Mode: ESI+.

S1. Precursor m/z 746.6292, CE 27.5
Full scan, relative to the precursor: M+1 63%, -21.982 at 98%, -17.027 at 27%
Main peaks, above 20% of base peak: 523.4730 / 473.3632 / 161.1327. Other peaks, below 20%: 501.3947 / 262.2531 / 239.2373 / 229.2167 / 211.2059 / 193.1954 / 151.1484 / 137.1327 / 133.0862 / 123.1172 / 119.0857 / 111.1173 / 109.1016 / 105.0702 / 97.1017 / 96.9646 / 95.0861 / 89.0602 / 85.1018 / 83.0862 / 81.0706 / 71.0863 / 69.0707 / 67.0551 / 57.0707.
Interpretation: Ion formula C44H85NNaO6+; adduct and structure open. Another ion of the same compound would help confirm this. It comes off at 16.4 min.
Annotated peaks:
- 501.3947 C30H54NaO4+
- 473.3632 C28H50NaO4+
- 211.2059 C14H27O+
- 161.1327 C12H17+
- 111.1173 C8H15+
- 109.1016 C8H13+
- 97.1017 C7H13+
- 95.0861 C7H11+
- 85.1018 C6H13+
- 83.0862 C6H11+
- 81.0706 C6H9+
- 71.0863 C5H11+
- 69.0707 C5H9+
- 67.0551 C5H7+
- 57.0707 C4H9+

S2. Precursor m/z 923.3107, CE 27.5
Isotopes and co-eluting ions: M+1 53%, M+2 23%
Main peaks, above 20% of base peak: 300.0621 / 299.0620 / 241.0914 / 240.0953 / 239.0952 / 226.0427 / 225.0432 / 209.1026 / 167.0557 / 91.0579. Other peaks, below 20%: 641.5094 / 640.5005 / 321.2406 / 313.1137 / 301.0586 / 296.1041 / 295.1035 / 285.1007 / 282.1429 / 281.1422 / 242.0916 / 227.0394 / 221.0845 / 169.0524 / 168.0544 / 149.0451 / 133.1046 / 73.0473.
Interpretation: Not annotated. It comes off at 16.7 min.

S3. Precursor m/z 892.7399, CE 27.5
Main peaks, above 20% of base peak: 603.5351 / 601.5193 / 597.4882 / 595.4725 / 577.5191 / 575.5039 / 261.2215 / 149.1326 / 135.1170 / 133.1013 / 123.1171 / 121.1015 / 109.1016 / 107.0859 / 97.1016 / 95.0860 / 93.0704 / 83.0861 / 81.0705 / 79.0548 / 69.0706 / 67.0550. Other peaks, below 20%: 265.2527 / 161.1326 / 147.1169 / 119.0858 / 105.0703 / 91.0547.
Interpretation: Likely formula C57H94O6 ([M+NH4]+, ion C57H98NO6+). Likely class: Glycerolipids. It comes off at 17.0 min.
Annotated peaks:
- 575.5039 C37H67O4+
- 161.1326 C12H17+
- 147.1169 C11H15+
- 133.1013 C10H13+
- 119.0858 C9H11+
- 109.1016 C8H13+
- 107.0859 C8H11+
- 105.0703 C8H9+
- 97.1016 C7H13+
- 95.0860 C7H11+
- 93.0704 C7H9+
- 91.0547 C7H7+
- 83.0861 C6H11+
- 81.0705 C6H9+
- 79.0548 C6H7+
- 69.0706 C5H9+
- 67.0550 C5H7+

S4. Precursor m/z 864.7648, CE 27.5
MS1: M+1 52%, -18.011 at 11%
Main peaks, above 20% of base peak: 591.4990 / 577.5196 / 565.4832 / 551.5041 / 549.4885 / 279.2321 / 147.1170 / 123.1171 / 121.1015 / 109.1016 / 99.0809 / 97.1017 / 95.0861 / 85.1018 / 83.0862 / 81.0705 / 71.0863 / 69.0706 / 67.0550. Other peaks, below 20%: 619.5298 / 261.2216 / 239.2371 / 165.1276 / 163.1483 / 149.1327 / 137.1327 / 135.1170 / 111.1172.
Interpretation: Ion formula C53H102NO7+; adduct and structure open. Likely class: Glycerolipids. It comes off at 17.5 min.
Annotated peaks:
- 591.4990 C37H67O5+
- 577.5196 C37H69O4+
- 565.4832 C35H65O5+
- 551.5041 C35H67O4+
- 549.4885 C35H65O4+
- 261.2216 C18H29O+
- 239.2371 C16H31O+
- 165.1276 C11H17O+
- 163.1483 C12H19+
- 147.1170 C11H15+
- 137.1327 C10H17+
- 111.1172 C8H15+
- 109.1016 C8H13+
- 99.0809 C6H11O+
- 97.1017 C7H13+
- 95.0861 C7H11+
- 85.1018 C6H13+
- 83.0862 C6H11+
- 81.0705 C6H9+
- 71.0863 C5H11+
- 69.0706 C5H9+
- 67.0550 C5H7+

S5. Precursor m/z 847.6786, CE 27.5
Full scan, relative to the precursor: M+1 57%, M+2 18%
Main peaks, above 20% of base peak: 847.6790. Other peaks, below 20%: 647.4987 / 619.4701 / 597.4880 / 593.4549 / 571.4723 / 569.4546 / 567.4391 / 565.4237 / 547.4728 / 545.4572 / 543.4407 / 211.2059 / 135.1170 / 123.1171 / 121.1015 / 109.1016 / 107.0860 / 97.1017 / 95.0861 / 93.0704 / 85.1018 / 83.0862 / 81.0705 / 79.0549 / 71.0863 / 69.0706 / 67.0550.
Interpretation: Likely formula C53H92O6 ([M+Na]+, ion C53H92NaO6+). Likely class: Glycerolipids. It comes off at 17.9 min.
Annotated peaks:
- 847.6790 C53H92NaO6+ (precursor)
- 597.4880 C37H66NaO4+
- 593.4549 C37H62NaO4+
- 571.4723 C35H64NaO4+
- 569.4546 C35H62NaO4+
- 567.4391 C35H60NaO4+
- 565.4237 C35H58NaO4+
- 543.4407 C33H60NaO4+
- 211.2059 C14H27O+
- 109.1016 C8H13+
- 107.0860 C8H11+
- 97.1017 C7H13+
- 95.0861 C7H11+
- 93.0704 C7H9+
- 85.1018 C6H13+
- 83.0862 C6H11+
- 81.0705 C6H9+
- 79.0549 C6H7+
- 71.0863 C5H11+
- 69.0706 C5H9+
- 67.0550 C5H7+

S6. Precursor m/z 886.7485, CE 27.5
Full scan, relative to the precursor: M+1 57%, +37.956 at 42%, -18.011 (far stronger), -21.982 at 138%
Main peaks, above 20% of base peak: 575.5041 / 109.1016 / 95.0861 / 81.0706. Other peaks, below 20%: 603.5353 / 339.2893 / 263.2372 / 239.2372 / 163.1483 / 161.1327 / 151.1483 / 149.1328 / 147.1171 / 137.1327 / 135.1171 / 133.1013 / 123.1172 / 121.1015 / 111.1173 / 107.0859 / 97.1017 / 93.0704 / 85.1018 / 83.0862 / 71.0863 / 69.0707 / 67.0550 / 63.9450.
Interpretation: Ion formula C53H101NNaO7+; adduct and structure open. Another ion of the same compound would help confirm this. It comes off at 17.9 min.
Annotated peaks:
- 339.2893 C19H40NaO3+
- 263.2372 C18H31O+
- 239.2372 C16H31O+
- 163.1483 C12H19+
- 161.1327 C12H17+
- 151.1483 C11H19+
- 147.1171 C11H15+
- 137.1327 C10H17+
- 133.1013 C10H13+
- 111.1173 C8H15+
- 109.1016 C8H13+
- 107.0859 C8H11+
- 97.1017 C7H13+
- 95.0861 C7H11+
- 93.0704 C7H9+
- 85.1018 C6H13+
- 83.0862 C6H11+
- 81.0706 C6H9+
- 71.0863 C5H11+
- 69.0707 C5H9+
- 67.0550 C5H7+

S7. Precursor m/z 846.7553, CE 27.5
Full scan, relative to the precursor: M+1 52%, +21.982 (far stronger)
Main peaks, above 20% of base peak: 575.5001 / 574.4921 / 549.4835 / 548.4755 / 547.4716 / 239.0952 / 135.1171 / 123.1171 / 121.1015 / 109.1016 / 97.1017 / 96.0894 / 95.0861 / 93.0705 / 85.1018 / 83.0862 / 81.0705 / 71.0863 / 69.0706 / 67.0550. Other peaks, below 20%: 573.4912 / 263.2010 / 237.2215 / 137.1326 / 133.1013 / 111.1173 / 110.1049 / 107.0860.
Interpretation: Likely formula C53H96O6 ([M+NH4]+, ion C53H100NO6+). Likely class: Glycerolipids. It comes off at 18.2 min.
Annotated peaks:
- 573.4912 C37H65O4+
- 263.2010 C17H27O2+
- 237.2215 C16H29O+
- 137.1326 C10H17+
- 133.1013 C10H13+
- 111.1173 C8H15+
- 109.1016 C8H13+
- 107.0860 C8H11+
- 97.1017 C7H13+
- 95.0861 C7H11+
- 93.0705 C7H9+
- 85.1018 C6H13+
- 83.0862 C6H11+
- 81.0705 C6H9+
- 71.0863 C5H11+
- 69.0706 C5H9+
- 67.0550 C5H7+

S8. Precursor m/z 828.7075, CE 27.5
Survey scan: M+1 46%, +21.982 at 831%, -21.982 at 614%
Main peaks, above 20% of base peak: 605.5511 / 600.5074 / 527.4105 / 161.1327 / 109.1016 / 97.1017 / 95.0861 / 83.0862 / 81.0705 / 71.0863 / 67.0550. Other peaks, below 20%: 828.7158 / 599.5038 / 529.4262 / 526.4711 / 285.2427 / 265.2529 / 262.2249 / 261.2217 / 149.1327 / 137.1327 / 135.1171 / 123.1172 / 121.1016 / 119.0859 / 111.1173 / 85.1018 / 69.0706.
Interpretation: Ion formula C50H95NNaO6+; adduct and structure open. Another ion of the same compound would help confirm this. It comes off at 18.6 min.
Annotated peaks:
- 828.7158 C50H95NNaO6+ (precursor)
- 599.5038 C37H68NaO4+
- 529.4262 C32H58NaO4+
- 527.4105 C32H56NaO4+
- 285.2427 C17H33O3+
- 265.2529 C18H33O+
- 261.2217 C18H29O+
- 161.1327 C12H17+
- 137.1327 C10H17+
- 119.0859 C9H11+
- 111.1173 C8H15+
- 109.1016 C8H13+
- 97.1017 C7H13+
- 95.0861 C7H11+
- 85.1018 C6H13+
- 83.0862 C6H11+
- 81.0705 C6H9+
- 71.0863 C5H11+
- 69.0706 C5H9+
- 67.0550 C5H7+

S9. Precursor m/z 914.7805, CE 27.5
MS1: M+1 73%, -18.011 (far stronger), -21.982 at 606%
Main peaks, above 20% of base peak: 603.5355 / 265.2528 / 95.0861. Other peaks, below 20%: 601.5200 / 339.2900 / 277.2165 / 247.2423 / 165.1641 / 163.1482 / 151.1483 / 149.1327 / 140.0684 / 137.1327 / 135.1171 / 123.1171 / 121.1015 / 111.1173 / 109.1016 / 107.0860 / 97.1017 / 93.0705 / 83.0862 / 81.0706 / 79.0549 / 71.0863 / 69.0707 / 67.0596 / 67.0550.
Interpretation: Ion formula C55H105NNaO7+; adduct and structure open. Another ion of the same compound would help confirm this. It comes off at 18.7 min.
Annotated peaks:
- 265.2528 C18H33O+
- 247.2423 C18H31+
- 111.1173 C8H15+
- 109.1016 C8H13+
- 107.0860 C8H11+
- 97.1017 C7H13+
- 95.0861 C7H11+
- 93.0705 C7H9+
- 83.0862 C6H11+
- 81.0706 C6H9+
- 69.0707 C5H9+
- 67.0550 C5H7+

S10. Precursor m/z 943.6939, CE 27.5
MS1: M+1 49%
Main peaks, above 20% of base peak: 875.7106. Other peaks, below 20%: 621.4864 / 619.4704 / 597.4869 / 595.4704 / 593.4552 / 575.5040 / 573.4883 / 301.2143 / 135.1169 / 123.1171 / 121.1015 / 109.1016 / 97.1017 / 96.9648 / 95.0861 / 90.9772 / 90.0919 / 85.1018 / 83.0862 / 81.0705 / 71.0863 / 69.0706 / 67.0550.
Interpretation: Unassigned. It comes off at 18.9 min.

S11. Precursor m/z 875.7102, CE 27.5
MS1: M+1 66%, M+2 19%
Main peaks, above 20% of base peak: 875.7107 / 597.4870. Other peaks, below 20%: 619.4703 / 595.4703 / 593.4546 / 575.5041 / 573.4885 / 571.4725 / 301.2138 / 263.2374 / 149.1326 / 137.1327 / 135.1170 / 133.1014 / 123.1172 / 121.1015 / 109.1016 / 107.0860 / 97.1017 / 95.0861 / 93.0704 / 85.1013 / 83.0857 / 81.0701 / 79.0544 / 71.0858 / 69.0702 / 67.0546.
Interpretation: Likely formula C55H96O6 ([M+Na]+, ion C55H96NaO6+). Likely class: Glycerolipids. It comes off at 19.0 min.
Annotated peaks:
- 875.7107 C55H96NaO6+ (precursor)
- 619.4703 C39H64NaO4+
- 597.4870 C37H66NaO4+
- 595.4703 C37H64NaO4+
- 593.4546 C37H62NaO4+
- 571.4725 C35H64NaO4+
- 263.2374 C18H31O+
- 137.1327 C10H17+
- 133.1014 C10H13+
- 109.1016 C8H13+
- 107.0860 C8H11+
- 97.1017 C7H13+
- 95.0861 C7H11+
- 93.0704 C7H9+
- 85.1013 C6H13+
- 83.0857 C6H11+
- 81.0701 C6H9+
- 79.0544 C6H7+
- 71.0858 C5H11+
- 69.0702 C5H9+
- 67.0546 C5H7+

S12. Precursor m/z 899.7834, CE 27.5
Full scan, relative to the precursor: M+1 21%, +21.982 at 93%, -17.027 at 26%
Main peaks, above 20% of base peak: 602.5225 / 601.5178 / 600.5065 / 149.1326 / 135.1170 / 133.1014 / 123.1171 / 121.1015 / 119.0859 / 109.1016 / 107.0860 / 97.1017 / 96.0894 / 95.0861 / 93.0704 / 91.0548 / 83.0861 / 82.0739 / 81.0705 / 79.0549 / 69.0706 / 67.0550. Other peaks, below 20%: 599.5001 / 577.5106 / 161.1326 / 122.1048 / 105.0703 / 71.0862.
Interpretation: Ion formula C56H103N2O6+; adduct and structure open. Another ion of the same compound would help confirm this. It comes off at 19.1 min.
Annotated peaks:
- 601.5178 C34H69N2O6+
- 599.5001 C34H67N2O6+
- 577.5106 C36H67NO4+•
- 161.1326 C12H17+
- 133.1014 C10H13+
- 119.0859 C9H11+
- 109.1016 C8H13+
- 107.0860 C8H11+
- 105.0703 C8H9+
- 97.1017 C7H13+
- 95.0861 C7H11+
- 93.0704 C7H9+
- 91.0548 C7H7+
- 83.0861 C6H11+
- 81.0705 C6H9+
- 79.0549 C6H7+
- 71.0862 C5H11+
- 69.0706 C5H9+
- 67.0550 C5H7+

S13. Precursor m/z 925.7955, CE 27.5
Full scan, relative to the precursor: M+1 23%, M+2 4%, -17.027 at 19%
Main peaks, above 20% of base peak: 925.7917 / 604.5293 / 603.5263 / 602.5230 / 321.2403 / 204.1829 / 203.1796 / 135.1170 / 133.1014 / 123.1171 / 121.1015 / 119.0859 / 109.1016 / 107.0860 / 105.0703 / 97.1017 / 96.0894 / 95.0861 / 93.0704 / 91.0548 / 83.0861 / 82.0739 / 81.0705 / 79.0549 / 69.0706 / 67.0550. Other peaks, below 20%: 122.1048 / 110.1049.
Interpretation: Ion formula C58H105N2O6+; adduct and structure open. Another ion of the same compound would help confirm this. It comes off at 19.2 min.
Annotated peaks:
- 925.7917 C58H105N2O6+ (precursor)
- 603.5263 C38H69NO4+•
- 321.2403 C15H33N2O5+
- 203.1796 C15H23+
- 133.1014 C10H13+
- 119.0859 C9H11+
- 109.1016 C8H13+
- 107.0860 C8H11+
- 105.0703 C8H9+
- 97.1017 C7H13+
- 95.0861 C7H11+
- 93.0704 C7H9+
- 91.0548 C7H7+
- 83.0861 C6H11+
- 81.0705 C6H9+
- 79.0549 C6H7+
- 69.0706 C5H9+
- 67.0550 C5H7+

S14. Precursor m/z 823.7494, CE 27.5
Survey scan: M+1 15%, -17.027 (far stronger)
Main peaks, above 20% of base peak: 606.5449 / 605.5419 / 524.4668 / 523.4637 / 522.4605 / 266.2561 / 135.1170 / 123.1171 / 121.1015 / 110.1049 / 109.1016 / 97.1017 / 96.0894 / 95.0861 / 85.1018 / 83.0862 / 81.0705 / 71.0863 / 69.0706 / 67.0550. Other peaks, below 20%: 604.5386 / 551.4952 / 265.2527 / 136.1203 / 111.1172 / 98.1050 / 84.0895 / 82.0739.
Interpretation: Ion formula C50H99N2O6+; adduct and structure open. Another ion of the same compound would help confirm this. It comes off at 19.3 min.
Annotated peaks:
- 605.5419 C38H71NO4+•
- 111.1172 C8H15+
- 109.1016 C8H13+
- 97.1017 C7H13+
- 95.0861 C7H11+
- 85.1018 C6H13+
- 83.0862 C6H11+
- 81.0705 C6H9+
- 71.0863 C5H11+
- 69.0706 C5H9+
- 67.0550 C5H7+

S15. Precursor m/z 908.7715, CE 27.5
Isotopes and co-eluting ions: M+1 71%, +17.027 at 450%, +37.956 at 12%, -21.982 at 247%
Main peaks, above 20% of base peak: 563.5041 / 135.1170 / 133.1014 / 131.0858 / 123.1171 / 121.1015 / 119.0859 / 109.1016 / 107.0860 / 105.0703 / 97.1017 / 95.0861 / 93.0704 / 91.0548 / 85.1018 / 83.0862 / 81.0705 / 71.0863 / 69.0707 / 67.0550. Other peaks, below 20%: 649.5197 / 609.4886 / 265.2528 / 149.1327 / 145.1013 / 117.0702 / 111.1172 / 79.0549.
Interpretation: Ion formula probably C58H102NO6+. It comes off at 19.3 min.
Annotated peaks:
- 649.5197 C43H69O4+
- 609.4886 C40H65O4+
- 563.5041 C36H67O4+
- 265.2528 C18H33O+
- 145.1013 C11H13+
- 133.1014 C10H13+
- 131.0858 C10H11+
- 119.0859 C9H11+
- 117.0702 C9H9+
- 111.1172 C8H15+
- 109.1016 C8H13+
- 107.0860 C8H11+
- 105.0703 C8H9+
- 97.1017 C7H13+
- 95.0861 C7H11+
- 93.0704 C7H9+
- 91.0548 C7H7+
- 85.1018 C6H13+
- 83.0862 C6H11+
- 81.0705 C6H9+
- 79.0549 C6H7+
- 71.0863 C5H11+
- 69.0707 C5H9+
- 67.0550 C5H7+

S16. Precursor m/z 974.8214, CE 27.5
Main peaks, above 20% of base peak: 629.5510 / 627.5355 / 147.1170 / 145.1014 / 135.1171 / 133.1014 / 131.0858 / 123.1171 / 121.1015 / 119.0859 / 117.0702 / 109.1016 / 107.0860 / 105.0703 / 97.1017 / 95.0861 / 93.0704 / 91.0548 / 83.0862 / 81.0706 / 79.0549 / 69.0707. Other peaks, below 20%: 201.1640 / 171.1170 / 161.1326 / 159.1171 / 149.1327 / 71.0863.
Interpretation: Ion formula probably C63H108NO6+. It comes off at 19.8 min.
Annotated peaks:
- 629.5510 C41H73O4+
- 627.5355 C41H71O4+
- 201.1640 C15H21+
- 171.1170 C13H15+
- 161.1326 C12H17+
- 159.1171 C12H15+
- 147.1170 C11H15+
- 145.1014 C11H13+
- 133.1014 C10H13+
- 131.0858 C10H11+
- 119.0859 C9H11+
- 117.0702 C9H9+
- 109.1016 C8H13+
- 107.0860 C8H11+
- 105.0703 C8H9+
- 97.1017 C7H13+
- 95.0861 C7H11+
- 93.0704 C7H9+
- 91.0548 C7H7+
- 83.0862 C6H11+
- 81.0706 C6H9+
- 79.0549 C6H7+
- 71.0863 C5H11+
- 69.0707 C5H9+

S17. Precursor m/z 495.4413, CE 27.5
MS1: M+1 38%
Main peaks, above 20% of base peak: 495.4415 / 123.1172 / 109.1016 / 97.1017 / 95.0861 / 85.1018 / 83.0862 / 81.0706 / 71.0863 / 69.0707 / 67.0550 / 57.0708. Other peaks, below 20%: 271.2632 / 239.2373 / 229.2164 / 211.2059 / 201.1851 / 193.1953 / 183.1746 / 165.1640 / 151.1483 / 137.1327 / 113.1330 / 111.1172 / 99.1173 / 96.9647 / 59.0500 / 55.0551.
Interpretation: Likely formula C31H60O5 ([M+H-H2O]+, ion C31H59O4+). It comes off at 19.8 min.
Annotated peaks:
- 495.4415 C31H59O4+ (precursor)
- 211.2059 C14H27O+
- 201.1851 C12H25O2+
- 183.1746 C12H23O+
- 137.1327 C10H17+
- 111.1172 C8H15+
- 109.1016 C8H13+
- 99.1173 C7H15+
- 97.1017 C7H13+
- 95.0861 C7H11+
- 85.1018 C6H13+
- 83.0862 C6H11+
- 81.0706 C6H9+
- 71.0863 C5H11+
- 69.0707 C5H9+
- 67.0550 C5H7+
- 57.0708 C4H9+
- 55.0551 C4H7+

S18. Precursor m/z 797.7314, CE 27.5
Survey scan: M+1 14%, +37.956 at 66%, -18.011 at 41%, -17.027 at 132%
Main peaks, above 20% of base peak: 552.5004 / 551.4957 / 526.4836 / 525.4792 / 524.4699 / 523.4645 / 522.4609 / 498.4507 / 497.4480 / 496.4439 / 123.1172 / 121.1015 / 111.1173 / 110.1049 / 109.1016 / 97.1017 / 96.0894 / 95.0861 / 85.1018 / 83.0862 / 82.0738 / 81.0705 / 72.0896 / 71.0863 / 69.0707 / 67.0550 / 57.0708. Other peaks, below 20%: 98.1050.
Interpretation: Ion formula C48H97N2O6+; adduct and structure open. Another ion of the same compound would help confirm this. It comes off at 20.0 min.
Annotated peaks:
- 552.5004 C34H66NO4+
- 526.4836 C32H64NO4+
- 524.4699 C32H62NO4+
- 111.1173 C8H15+
- 109.1016 C8H13+
- 97.1017 C7H13+
- 95.0861 C7H11+
- 85.1018 C6H13+
- 83.0862 C6H11+
- 81.0705 C6H9+
- 71.0863 C5H11+
- 69.0707 C5H9+
- 67.0550 C5H7+
- 57.0708 C4H9+

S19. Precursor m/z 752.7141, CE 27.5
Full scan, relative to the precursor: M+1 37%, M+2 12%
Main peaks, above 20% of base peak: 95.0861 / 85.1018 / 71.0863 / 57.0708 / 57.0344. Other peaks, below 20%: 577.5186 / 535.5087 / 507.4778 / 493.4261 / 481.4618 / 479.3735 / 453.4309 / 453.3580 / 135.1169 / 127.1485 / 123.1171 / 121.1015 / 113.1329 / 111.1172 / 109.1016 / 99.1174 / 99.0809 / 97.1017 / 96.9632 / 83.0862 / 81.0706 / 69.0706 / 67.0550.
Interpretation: Ion formula probably C47H94NO5+. It comes off at 20.0 min.
Annotated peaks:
- 507.4778 C33H63O3+
- 453.4309 C29H57O3+
- 127.1485 C9H19+
- 113.1329 C8H17+
- 111.1172 C8H15+
- 109.1016 C8H13+
- 99.1174 C7H15+
- 99.0809 C6H11O+
- 97.1017 C7H13+
- 95.0861 C7H11+
- 85.1018 C6H13+
- 83.0862 C6H11+
- 81.0706 C6H9+
- 71.0863 C5H11+
- 69.0706 C5H9+
- 67.0550 C5H7+
- 57.0708 C4H9+
- 57.0344 C3H5O+

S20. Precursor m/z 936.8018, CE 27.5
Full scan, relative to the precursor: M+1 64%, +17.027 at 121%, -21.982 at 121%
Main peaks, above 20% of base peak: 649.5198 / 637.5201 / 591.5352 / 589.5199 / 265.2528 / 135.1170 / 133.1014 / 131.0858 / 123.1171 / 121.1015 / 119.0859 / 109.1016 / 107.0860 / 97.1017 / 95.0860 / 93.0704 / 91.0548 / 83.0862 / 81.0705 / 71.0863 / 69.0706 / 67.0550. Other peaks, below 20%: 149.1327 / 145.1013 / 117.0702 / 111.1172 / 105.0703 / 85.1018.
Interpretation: Ion formula probably C60H106NO6+. It comes off at 20.1 min.
Annotated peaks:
- 649.5198 C43H69O4+
- 637.5201 C42H69O4+
- 591.5352 C38H71O4+
- 589.5199 C38H69O4+
- 145.1013 C11H13+
- 133.1014 C10H13+
- 131.0858 C10H11+
- 119.0859 C9H11+
- 117.0702 C9H9+
- 111.1172 C8H15+
- 109.1016 C8H13+
- 107.0860 C8H11+
- 105.0703 C8H9+
- 97.1017 C7H13+
- 95.0860 C7H11+
- 93.0704 C7H9+
- 91.0548 C7H7+
- 85.1018 C6H13+
- 83.0862 C6H11+
- 81.0705 C6H9+
- 71.0863 C5H11+
- 69.0706 C5H9+
- 67.0550 C5H7+

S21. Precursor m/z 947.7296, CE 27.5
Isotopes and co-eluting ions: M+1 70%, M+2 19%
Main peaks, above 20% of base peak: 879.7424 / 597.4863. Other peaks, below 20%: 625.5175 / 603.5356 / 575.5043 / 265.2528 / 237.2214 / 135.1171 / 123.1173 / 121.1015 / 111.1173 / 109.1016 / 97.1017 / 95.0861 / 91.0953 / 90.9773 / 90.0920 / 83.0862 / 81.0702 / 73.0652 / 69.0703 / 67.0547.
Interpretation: Not annotated. It comes off at 20.3 min.

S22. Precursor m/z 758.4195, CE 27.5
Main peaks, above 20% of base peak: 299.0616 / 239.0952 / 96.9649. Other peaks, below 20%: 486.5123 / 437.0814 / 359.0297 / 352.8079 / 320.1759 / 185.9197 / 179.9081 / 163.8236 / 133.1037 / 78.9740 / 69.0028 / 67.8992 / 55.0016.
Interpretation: No annotation. It comes off at 21.6 min.

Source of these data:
Sample origin: Homo sapiens
MS platform: Thermo Q Exactive Orbitrap
Extract: hexane phase (neutral lipids)
Clinical group: healthy
Material: adipose tissue
This injection: chromatography: Reversed phase; Thermo Accucore C18 (150 x 2.1mm,2.6um); extraction phase: HEX; sample source: Abdominal WAT
Dataset: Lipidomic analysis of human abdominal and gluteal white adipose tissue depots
